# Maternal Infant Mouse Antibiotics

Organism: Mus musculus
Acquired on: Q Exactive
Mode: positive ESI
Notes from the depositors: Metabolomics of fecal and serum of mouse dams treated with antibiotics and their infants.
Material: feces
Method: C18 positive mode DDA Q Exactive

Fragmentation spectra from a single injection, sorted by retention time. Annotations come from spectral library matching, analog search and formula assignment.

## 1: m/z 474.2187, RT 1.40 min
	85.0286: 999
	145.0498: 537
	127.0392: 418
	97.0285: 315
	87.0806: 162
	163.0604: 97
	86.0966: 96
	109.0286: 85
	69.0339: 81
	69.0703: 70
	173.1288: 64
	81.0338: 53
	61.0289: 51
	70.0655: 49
Ion C18H36NO13+, likely [M+NH4]+ of C18H32O13; structure open. Likely class: Fatty Acyls.
Fragment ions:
  163.0604 C6H11O5+
  145.0498 C6H9O4+
  127.0392 C6H7O3+
  109.0286 C6H5O2+
  97.0285 C5H5O2+
  87.0806 C5H11O+
  85.0286 C4H5O2+
  81.0338 C5H5O+
  69.0703 C5H9+
  69.0339 C4H5O+
  61.0289 C2H5O2+

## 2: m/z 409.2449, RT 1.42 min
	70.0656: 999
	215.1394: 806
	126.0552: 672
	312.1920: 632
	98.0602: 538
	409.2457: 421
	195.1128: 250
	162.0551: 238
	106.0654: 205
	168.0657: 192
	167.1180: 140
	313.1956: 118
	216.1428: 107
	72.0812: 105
Ion C20H33N4O5+, likely [M+H]+ of C20H32N4O5; structure open. Likely class: Polypeptides.
Chance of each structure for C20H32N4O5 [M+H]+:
  22% CC(C)C(NC(=O)C1CCCN1C(=O)C1CCCN1C(=O)C1CCCN1)C(=O)O (in silico)
  78% something else
Fragment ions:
  409.2457 C20H33N4O5+ precursor
  312.1920 C15H26N3O4+ (C5H7NO lost)
  215.1394 C10H19N2O3+ (C10H14N2O2 lost)
  195.1128 C10H15N2O2+
  168.0657 C8H10NO3+
  167.1180 C9H15N2O+
  162.0551 C9H8NO2+
  126.0552 C6H8NO2+
  106.0654 C7H8N+
  98.0602 C5H8NO+
  72.0812 C4H10N+
  70.0656 C4H8N+

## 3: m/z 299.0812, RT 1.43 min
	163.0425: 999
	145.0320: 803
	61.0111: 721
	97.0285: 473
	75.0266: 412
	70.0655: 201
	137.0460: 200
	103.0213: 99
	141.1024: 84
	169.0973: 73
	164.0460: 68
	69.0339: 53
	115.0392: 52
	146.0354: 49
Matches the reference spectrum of 5'-Methylthioinosine. Formula C11H14N4O4S, ion [M+H]+, structure CSCC1OC(n2cnc3c(=O)nc[nH]c32)C(O)C1O.
Fragment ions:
  163.0425 C6H11O3S+ (piece *C1OC(CSC)C(O)C1O)
  145.0320 C6H9O2S+ (C5H6N4O2 lost)
  137.0460 C5H5N4O+ (piece *n1cnc2c(=O)nc[nH]c21)
  115.0392 C5H7O3+ (C6H8N4OS lost)
  103.0213 C4H7OS+ (C7H8N4O3 lost)
  97.0285 C5H5O2+
  75.0266 C3H7S+
  69.0339 C4H5O+
  61.0111 C2H5S+

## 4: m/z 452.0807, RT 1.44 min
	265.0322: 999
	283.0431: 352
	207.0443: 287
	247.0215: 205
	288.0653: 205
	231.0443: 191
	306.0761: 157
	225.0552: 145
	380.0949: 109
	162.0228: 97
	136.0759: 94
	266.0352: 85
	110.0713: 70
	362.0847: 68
Composition C17H19NNaO12+; not identified further. This ion alone may not settle the call.
Fragment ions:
  380.0949 C15H19NNaO9+ (C2O3 lost)
  362.0847 C15H17NNaO8+ (C2H2O4 lost)
  283.0431 C10H12NaO8+ (C7H7NO4 lost)
  265.0322 C10H10NaO7+ (C7H9NO5 lost)
  247.0215 C10H8NaO6+
  225.0552 C14H9O3+
  136.0759 C8H10NO+

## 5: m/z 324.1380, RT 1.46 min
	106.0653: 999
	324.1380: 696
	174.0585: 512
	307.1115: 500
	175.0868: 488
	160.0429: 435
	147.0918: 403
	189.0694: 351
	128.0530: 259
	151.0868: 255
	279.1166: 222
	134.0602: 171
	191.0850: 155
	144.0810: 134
Composition C15H22N3O3S+; not identified further. Likely class: Carboxylic acids and derivatives.
Fragment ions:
  324.1380 C15H22N3O3S+ precursor
  307.1115 C15H19N2O3S+ (NH3 lost)
  279.1166 C14H19N2O2S+ (CH3NO lost)
  191.0850 C7H15N2O2S+ (C8H7NO lost)
  189.0694 C7H13N2O2S+ (C8H9NO lost)
  175.0868 C10H11N2O+ (C5H11NO2S lost)
  174.0585 C7H12NO2S+ (C8H10N2O lost)
  160.0429 C6H10NO2S+ (C9H12N2O lost)
  151.0868 C8H11N2O+ (C7H11NO2S lost)
  147.0918 C9H11N2+ (C6H11NO3S lost)
  144.0810 C10H10N+ (C5H12N2O3S lost)
  134.0602 C8H8NO+ (C7H14N2O2S lost)
  128.0530 C6H10NS+ (C9H12N2O3 lost)
  106.0653 C7H8N+

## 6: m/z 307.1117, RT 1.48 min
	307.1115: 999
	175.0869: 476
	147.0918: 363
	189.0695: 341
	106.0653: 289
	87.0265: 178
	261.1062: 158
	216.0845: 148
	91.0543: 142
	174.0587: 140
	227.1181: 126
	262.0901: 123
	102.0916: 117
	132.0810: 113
Ion formula probably C15H19N2O3S+.
Fragment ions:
  307.1115 C15H19N2O3S+ precursor
  262.0901 C14H16NO2S+ (CH3NO lost)
  261.1062 C14H17N2OS+ (CH2O2 lost)
  227.1181 C14H15N2O+ (CH4O2S lost)
  216.0845 C13H14NS+ (C2H5NO3 lost)
  189.0695 C7H13N2O2S+ (C8H6O lost)
  175.0869 C10H11N2O+ (C5H8O2S lost)
  174.0587 C7H12NO2S+ (C8H7NO lost)
  147.0918 C9H11N2+ (C6H8O3S lost)
  132.0810 C9H10N+ (C6H9NO3S lost)
  106.0653 C7H8N+
  102.0916 C5H12NO+
  91.0543 C7H7+
  87.0265 C4H7S+

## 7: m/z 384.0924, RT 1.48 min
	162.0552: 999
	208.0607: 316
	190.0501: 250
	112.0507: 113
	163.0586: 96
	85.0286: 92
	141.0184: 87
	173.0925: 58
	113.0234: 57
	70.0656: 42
Ion C16H18NO10+, likely [M+H]+ of C16H17NO10; structure open. Likely class: Organooxygen compounds.
Fragment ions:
  208.0607 C10H10NO4+ (C6H8O6 lost)
  190.0501 C10H8NO3+ (C6H10O7 lost)
  162.0552 C9H8NO2+
  141.0184 C6H5O4+
  113.0234 C5H5O3+
  85.0286 C4H5O2+
  70.0656 C4H8N+

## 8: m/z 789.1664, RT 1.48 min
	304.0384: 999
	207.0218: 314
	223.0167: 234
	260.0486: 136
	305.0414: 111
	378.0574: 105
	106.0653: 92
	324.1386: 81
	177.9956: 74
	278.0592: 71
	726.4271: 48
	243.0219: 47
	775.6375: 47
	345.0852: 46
Unassigned.

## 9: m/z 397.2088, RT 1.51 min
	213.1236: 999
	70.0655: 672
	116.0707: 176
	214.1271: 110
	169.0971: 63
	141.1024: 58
Ion C18H29N4O6+, likely [M+H]+ of C18H28N4O6; structure open. Likely class: Polypeptides.
Chance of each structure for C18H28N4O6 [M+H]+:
  13% CC(=O)NC(C)C(=O)NC(C)C(=O)N1CCCC1C(=O)N1CCCC1C(=O)O (in silico)
  87% something else
Fragment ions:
  213.1236 C10H17N2O3+ (C8H12N2O3 lost)
  169.0971 C8H13N2O2+
  141.1024 C7H13N2O+
  116.0707 C5H10NO2+
  70.0655 C4H8N+

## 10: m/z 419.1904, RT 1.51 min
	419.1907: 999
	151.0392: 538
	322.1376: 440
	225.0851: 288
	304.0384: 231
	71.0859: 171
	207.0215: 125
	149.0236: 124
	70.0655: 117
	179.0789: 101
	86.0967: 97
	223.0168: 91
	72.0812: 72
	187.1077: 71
Ion C18H28N4NaO6+, likely [M+Na]+ of C18H28N4O6; structure open. Likely class: Polypeptides.
Fragment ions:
  419.1907 C18H28N4NaO6+ precursor
  322.1376 C13H21N3NaO5+ (C5H7NO lost)
  225.0851 C8H14N2NaO4+ (C10H14N2O2 lost)
  187.1077 C8H15N2O3+
  179.0789 C7H12N2NaO2+
  151.0392 C8H7O3+
  149.0236 C8H5O3+
  86.0967 C5H12N+
  72.0812 C4H10N+
  71.0859 C5H11+
  70.0655 C4H8N+

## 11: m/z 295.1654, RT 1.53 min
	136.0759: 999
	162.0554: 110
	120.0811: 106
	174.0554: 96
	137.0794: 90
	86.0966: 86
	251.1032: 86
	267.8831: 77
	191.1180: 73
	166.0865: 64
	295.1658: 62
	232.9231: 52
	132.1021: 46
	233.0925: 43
C15H22N2O4, [M+H]+: H-Tyr-Leu-OH or an isomer (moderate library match). CC(C)CC(NC(=O)C(N)Cc1ccc(O)cc1)C(=O)O. Belongs to Organic acids and derivatives / Carboxylic acids and derivatives.
Fragment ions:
  295.1658 C15H23N2O4+ precursor
  166.0865 C9H12NO2+ (C6H11NO2 lost)
  136.0759 C8H10NO+ (C7H13NO3 lost)
  132.1021 C6H14NO2+ (C9H9NO2 lost)
  120.0811 C8H10N+ (C7H13NO4 lost)
  86.0966 C5H12N+

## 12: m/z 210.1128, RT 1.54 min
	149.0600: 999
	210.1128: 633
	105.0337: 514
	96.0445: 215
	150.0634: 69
Composition C11H16NO3+; not identified further.
Chance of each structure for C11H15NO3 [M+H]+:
  22% N,N-bis(2-hydroxyethyl)benzamide, O=C(c1ccccc1)N(CCO)CCO
  78% something else
Fragment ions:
  210.1128 C11H16NO3+ precursor
  149.0600 C9H9O2+ (C2H7NO lost)
  105.0337 C7H5O+ (C4H11NO2 lost)
  96.0445 C5H6NO+ (C6H10O2 lost)

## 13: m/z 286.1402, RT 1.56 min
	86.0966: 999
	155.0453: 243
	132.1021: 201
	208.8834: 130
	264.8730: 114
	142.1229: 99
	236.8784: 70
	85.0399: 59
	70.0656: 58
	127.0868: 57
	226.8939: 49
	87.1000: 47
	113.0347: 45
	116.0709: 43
Ion C12H20N3O5+, likely [M+H]+ of C12H19N3O5; structure open. Likely class: Carboxylic acids and derivatives.
Chance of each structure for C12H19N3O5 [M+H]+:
  25% CC(C)CC(NC(=O)CCC1NC(=O)NC1=O)C(=O)O
  75% something else
Fragment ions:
  155.0453 C6H7N2O3+ (C6H13NO2 lost)
  142.1229 C8H16NO+ (C4H4N2O4 lost)
  132.1021 C6H14NO2+ (C6H6N2O3 lost)
  127.0868 C6H11N2O+ (C6H9NO4 lost)
  116.0709 C5H10NO2+ (C7H10N2O3 lost)
  113.0347 C4H5N2O2+ (C8H15NO3 lost)
  86.0966 C5H12N+
  85.0399 C3H5N2O+
  70.0656 C4H8N+

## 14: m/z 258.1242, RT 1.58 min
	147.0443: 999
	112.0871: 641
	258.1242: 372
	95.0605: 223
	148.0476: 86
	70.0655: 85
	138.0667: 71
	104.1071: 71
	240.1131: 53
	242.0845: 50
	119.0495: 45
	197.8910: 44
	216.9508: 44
Ion C14H16N3O2+, likely [M+H]+ of C14H15N3O2; structure open. Likely class: Cinnamic acids and derivatives.
Fragment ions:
  258.1242 C14H16N3O2+ precursor
  240.1131 C14H14N3O+ (H2O lost)
  147.0443 C9H7O2+ (C5H9N3 lost)
  138.0667 C6H8N3O+ (C8H8O lost)
  119.0495 C8H7O+ (C6H9N3O lost)
  112.0871 C5H10N3+ (C9H6O2 lost)
  95.0605 C5H7N2+ (C9H9NO2 lost)
  70.0655 C4H8N+ (C10H8N2O2 lost)

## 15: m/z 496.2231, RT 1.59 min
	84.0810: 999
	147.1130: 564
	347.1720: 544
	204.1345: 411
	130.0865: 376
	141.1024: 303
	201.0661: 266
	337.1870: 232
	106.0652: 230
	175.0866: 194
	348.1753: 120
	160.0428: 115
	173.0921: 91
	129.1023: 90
Ion C22H34N5O6S+, likely [M+H]+ of C22H33N5O6S; structure open.
Chance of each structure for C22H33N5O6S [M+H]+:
  22% CC1(C)SC(C(NC(=O)C(N)c2ccccc2)C(=O)NCCCCC(N)C(=O)O)NC1C(=O)O (in silico)
  78% something else
Fragment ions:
  347.1720 C17H23N4O4+ (C5H11NO2S lost)
  337.1870 C16H25N4O4+ (C6H9NO2S lost)
  204.1345 C8H18N3O3+
  175.0866 C10H11N2O+
  173.0921 C7H13N2O3+
  160.0428 C6H10NO2S+
  147.1130 C6H15N2O2+
  141.1024 C7H13N2O+
  130.0865 C6H12NO2+
  129.1023 C6H13N2O+
  106.0652 C7H8N+
  84.0810 C5H10N+

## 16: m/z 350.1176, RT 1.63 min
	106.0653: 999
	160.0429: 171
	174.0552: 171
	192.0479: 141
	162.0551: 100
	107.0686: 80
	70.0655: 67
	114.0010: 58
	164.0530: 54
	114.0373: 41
Neutral formula C16H19N3O4S ([M+H]+); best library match Ampicillin, SMILES CC1(C)SC2C(NC(=O)C(N)c3ccccc3)C(=O)N2C1C(=O)O.
Fragment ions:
  192.0479 C10H10NOS+ (C6H10N2O3 lost)
  174.0552 C10H8NO2+ (C6H12N2O2S lost)
  164.0530 C9H10NS+ (C7H10N2O4 lost)
  160.0429 C6H10NO2S+ (C10H10N2O2 lost)
  114.0373 C5H8NS+
  114.0010 C4H4NOS+
  106.0653 C7H8N+ (piece *C(N)c1ccccc1)
  70.0655 C4H8N+

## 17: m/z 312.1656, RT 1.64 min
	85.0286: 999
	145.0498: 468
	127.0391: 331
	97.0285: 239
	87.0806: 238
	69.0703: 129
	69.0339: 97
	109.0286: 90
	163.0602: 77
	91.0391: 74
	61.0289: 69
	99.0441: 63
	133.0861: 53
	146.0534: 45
Ion C12H26NO8+, likely [M+NH4]+ of C12H22O8; structure open.
Fragment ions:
  163.0602 C6H11O5+ (C6H15NO3 lost)
  145.0498 C6H9O4+ (C6H17NO4 lost)
  133.0861 C6H13O3+ (C6H13NO5 lost)
  127.0391 C6H7O3+ (C6H19NO5 lost)
  109.0286 C6H5O2+
  99.0441 C5H7O2+
  97.0285 C5H5O2+
  91.0391 C3H7O3+
  87.0806 C5H11O+
  85.0286 C4H5O2+
  69.0703 C5H9+
  69.0339 C4H5O+
  61.0289 C2H5O2+

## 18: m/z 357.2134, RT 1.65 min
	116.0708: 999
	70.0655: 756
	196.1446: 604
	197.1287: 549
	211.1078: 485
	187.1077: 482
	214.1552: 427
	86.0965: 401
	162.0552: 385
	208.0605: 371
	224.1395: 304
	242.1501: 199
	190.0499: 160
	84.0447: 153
Ion C16H29N4O5+, likely [M+H]+ of C16H28N4O5; structure open. Likely class: Carboxylic acids and derivatives.
Chance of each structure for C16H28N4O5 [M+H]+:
  8% Gln-Leu-Pro, CC(C)CC(NC(=O)C(N)CCC(N)=O)C(=O)N1CCCC1C(=O)O
  6% Gln-Ile-Pro, CCC(C)C(NC(=O)C(N)CCC(N)=O)C(=O)N1CCCC1C(=O)O
  86% something else
Fragment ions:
  242.1501 C11H20N3O3+ (C5H9NO2 lost)
  224.1395 C11H18N3O2+ (C5H11NO3 lost)
  214.1552 C10H20N3O2+ (C6H9NO3 lost)
  211.1078 C10H15N2O3+ (C6H14N2O2 lost)
  197.1287 C10H17N2O2+ (C6H12N2O3 lost)
  196.1446 C10H18N3O+ (C6H11NO4 lost)
  190.0499 C10H8NO3+ (C6H21N3O2 lost)
  187.1077 C8H15N2O3+ (C8H14N2O2 lost)
  162.0552 C9H8NO2+ (C7H21N3O3 lost)
  116.0708 C5H10NO2+
  86.0965 C5H12N+
  84.0447 C4H6NO+
  70.0655 C4H8N+

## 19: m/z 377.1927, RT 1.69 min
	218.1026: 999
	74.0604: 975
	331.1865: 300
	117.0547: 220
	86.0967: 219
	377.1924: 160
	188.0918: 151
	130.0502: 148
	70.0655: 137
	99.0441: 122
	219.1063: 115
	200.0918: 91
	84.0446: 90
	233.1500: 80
Ion C16H29N2O8+, likely [M+H]+ of C16H28N2O8; structure open.
Fragment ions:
  377.1924 C16H29N2O8+ precursor
  331.1865 C15H27N2O6+ (CH2O2 lost)
  233.1500 C10H21N2O4+ (C6H8O4 lost)
  218.1026 C9H16NO5+ (C7H13NO3 lost)
  200.0918 C9H14NO4+ (C7H15NO4 lost)
  188.0918 C8H14NO4+ (C8H15NO4 lost)
  130.0502 C5H8NO3+
  117.0547 C5H9O3+
  99.0441 C5H7O2+
  86.0967 C5H12N+
  84.0446 C4H6NO+
  74.0604 C3H8NO+
  70.0655 C4H8N+

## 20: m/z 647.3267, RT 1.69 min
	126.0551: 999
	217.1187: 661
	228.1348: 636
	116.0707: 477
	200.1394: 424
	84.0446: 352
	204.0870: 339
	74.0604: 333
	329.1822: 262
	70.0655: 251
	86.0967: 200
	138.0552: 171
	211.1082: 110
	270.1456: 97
Ion C27H47N6O12+, likely [M+H]+ of C27H46N6O12; structure open.
Chance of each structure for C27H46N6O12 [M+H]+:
  9% CC(=O)NC1C(NC(=O)CC(N)C(=O)NC(CC(C)C)C(=O)NC(C(=O)N2CCCC2C(=O)O)C(C)O)OC(CO)C(O)C1O (in silico)
  3% CC(=O)NC1C(OC(C)C(NC(=O)C(CC(C)C)NC(=O)C(N)CC(N)=O)C(=O)N2CCCC2C(=O)O)OC(CO)C(O)C1O (in silico)
  88% something else
Fragment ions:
  329.1822 C14H25N4O5+
  270.1456 C12H20N3O4+
  228.1348 C10H18N3O3+
  217.1187 C9H17N2O4+
  211.1082 C10H15N2O3+
  204.0870 C8H14NO5+
  200.1394 C9H18N3O2+
  138.0552 C7H8NO2+
  126.0551 C6H8NO2+
  116.0707 C5H10NO2+
  86.0967 C5H12N+
  84.0446 C4H6NO+
  74.0604 C3H8NO+
  70.0655 C4H8N+
